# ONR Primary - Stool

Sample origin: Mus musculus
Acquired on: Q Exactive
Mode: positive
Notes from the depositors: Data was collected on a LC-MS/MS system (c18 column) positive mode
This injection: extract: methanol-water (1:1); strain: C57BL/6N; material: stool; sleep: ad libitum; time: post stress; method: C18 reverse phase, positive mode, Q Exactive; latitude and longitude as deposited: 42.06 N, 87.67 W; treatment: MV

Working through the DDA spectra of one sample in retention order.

spec = Spectrum(spectrum_id="F1", prec_mz=676.2936, precursor_charge="1+", retention_time_s=138, productMz=[70.0653, 91.9118, 130.0652, 157.0971, 159.0757, 159.0925, 167.0809, 177.0874, 185.0918, 189.0867, 216.1017, 225.1045, 325.1504, 361.1720, 588.7755], height=[82, 6, 11, 32, 11, 9, 13, 15, 31, 14, 11, 6, 7, 100, 8], label=["C4H8N+", "", "C9H8N+", "C7H13N2O2+", "C6H11N2O3+", "C10H11N2+", "C8H11N2O2+", "", "C8H13N2O3+", "C7H13N2O4+", "C13H14NO2+", "", "C14H21N4O5+", "C14H25N4O7+", ""])
Interpretation: C30H42N7O11+; most likely C30H41N7O11 as [M+H]+. No structure assigned. Likely class: Polypeptides.

spec = Spectrum(spectrum_id="F2", prec_mz=474.2573, precursor_charge="1+", retention_time_s=138, productMz=[72.0811, 84.0450, 86.0964, 87.0556, 91.9133, 102.0550, 110.0876, 157.0610, 171.0763, 181.0613, 185.0555, 199.0722, 216.0975, 226.0825, 231.1697, 244.0918, 298.9388, 357.1751], height=[12, 6, 100, 24, 7, 39, 6, 14, 10, 8, 7, 29, 52, 23, 21, 55, 7, 13], label=["C4H10N+", "C4H6NO+", "C5H12N+", "C3H7N2O+", "", "C4H8NO2+", "", "C6H9N2O3+", "C7H11N2O3+", "C8H9N2O3+", "C7H9N2O4+", "", "C8H14N3O4+", "C9H12N3O4+", "C11H23N2O3+", "C9H14N3O5+", "", ""])
Interpretation: C20H36N5O8+; most likely C20H35N5O8 as [M+H]+. No structure assigned.
Chance of each structure for C20H35N5O8 [M+H]+: CC(C)CC(NC(=O)C(CCC(=O)O)NC(=O)C(N)CC(N)=O)C(=O)NC(C(=O)O)C(C)C (in silico) 10% | CCC(C)C(NC(=O)C(CCC(=O)O)NC(=O)C(N)CC(N)=O)C(=O)NC(C(=O)O)C(C)C (in silico) 3% | something else 87%

spec = Spectrum(spectrum_id="F3", prec_mz=335.2073, precursor_charge="1+", retention_time_s=139, productMz=[83.0605, 97.0297, 119.0908, 120.0809, 274.1911, 289.2019, 291.2172, 335.2068], height=[2, 2, 3, 3, 22, 93, 4, 100], label=["", "", "", "", "C16H24N3O+ (CH3NO2 lost)", "C16H25N4O+ (CH2O2 lost)", "", "C17H27N4O3+ (precursor)"])
Interpretation: Level 4: C17H27N4O3+.

spec = Spectrum(spectrum_id="F4", prec_mz=417.2705, precursor_charge="1+", retention_time_s=139, productMz=[72.0810, 86.0964, 87.0996, 109.9624, 157.1334, 185.1285, 186.1295, 187.0713, 215.1383, 233.1496], height=[9, 100, 3, 2, 47, 30, 3, 3, 17, 22], label=["C4H10N+", "C5H12N+", "", "", "C8H17N2O+", "C9H17N2O2+", "", "", "C10H19N2O3+", "C10H21N2O4+"])
Interpretation: C19H37N4O6+; most likely C19H36N4O6 as [M+H]+. No structure assigned. Likely class: Polypeptides.

spec = Spectrum(spectrum_id="F5", prec_mz=452.2478, precursor_charge="1+", retention_time_s=141, productMz=[69.0850, 72.0811, 84.0806, 110.0713, 120.0803, 195.0645, 282.1412, 287.8846, 335.2057, 381.2093, 452.2476], height=[3, 5, 5, 5, 9, 10, 34, 4, 8, 35, 100], label=["", "C4H10N+", "C5H10N+", "C5H8N3+", "C8H10N+", "", "", "", "C15H28N4NaO3+", "C16H30N4NaO5+ (C3H5NO lost)", "C19H35N5NaO6+ (precursor)"])
Interpretation: C19H35N5NaO6+; most likely C19H35N5O6 as [M+Na]+. No structure assigned.

spec = Spectrum(spectrum_id="F6", prec_mz=435.2239, precursor_charge="1+", retention_time_s=142, productMz=[70.0654, 108.9448, 120.0803, 127.1522, 136.0756, 138.0520, 153.9823, 193.0970, 195.0878, 215.1389, 216.1431, 249.1243, 364.2198], height=[76, 3, 3, 3, 17, 3, 3, 6, 3, 100, 3, 3, 5], label=["C4H8N+", "", "", "", "C8H10NO+", "", "", "C10H13N2O2+", "", "C10H19N2O3+", "", "", ""])
Interpretation: C21H31N4O6+; most likely C21H30N4O6 as [M+H]+. No structure assigned.
Chance of each structure for C21H30N4O6 [M+H]+: CC(C)C(NC(=O)C1CCCN1C(=O)C(Cc1ccc(O)cc1)NC(=O)CN)C(=O)O (in silico) 21% | something else 79%

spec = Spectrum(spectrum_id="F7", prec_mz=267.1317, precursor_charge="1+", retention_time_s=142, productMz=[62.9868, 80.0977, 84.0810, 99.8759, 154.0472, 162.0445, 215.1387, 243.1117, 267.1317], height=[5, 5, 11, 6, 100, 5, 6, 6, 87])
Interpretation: No annotation.

spec = Spectrum(spectrum_id="F8", prec_mz=486.2919, precursor_charge="1+", retention_time_s=146, productMz=[70.0653, 72.0813, 86.0964, 139.0871, 157.0970, 157.1335, 167.0820, 169.1340, 185.0919, 185.1279, 213.1234, 215.1389, 216.1417, 256.1657, 272.1616, 284.1602, 302.1703], height=[48, 3, 15, 2, 16, 11, 3, 3, 20, 13, 2, 100, 4, 4, 3, 8, 24], label=["C4H8N+", "", "C5H12N+", "", "C7H13N2O2+", "C8H17N2O+", "", "", "C8H13N2O3+", "C9H17N2O2+", "", "C10H19N2O3+", "", "C12H22N3O3+", "", "C13H22N3O4+", "C13H24N3O5+"])
Interpretation: C22H40N5O7+; most likely C22H39N5O7 as [M+H]+. No structure assigned.
Chance of each structure for C22H39N5O7 [M+H]+: CC(C)CC(NC(=O)C(C)N)C(=O)NC(CO)C(=O)N1CCCC1C(=O)NC(C(=O)O)C(C)C (in silico) 6% | CC(C)CC(N)C(=O)NC(C)C(=O)NC(CO)C(=O)N1CCCC1C(=O)NC(C(=O)O)C(C)C (in silico) 6% | something else 88%
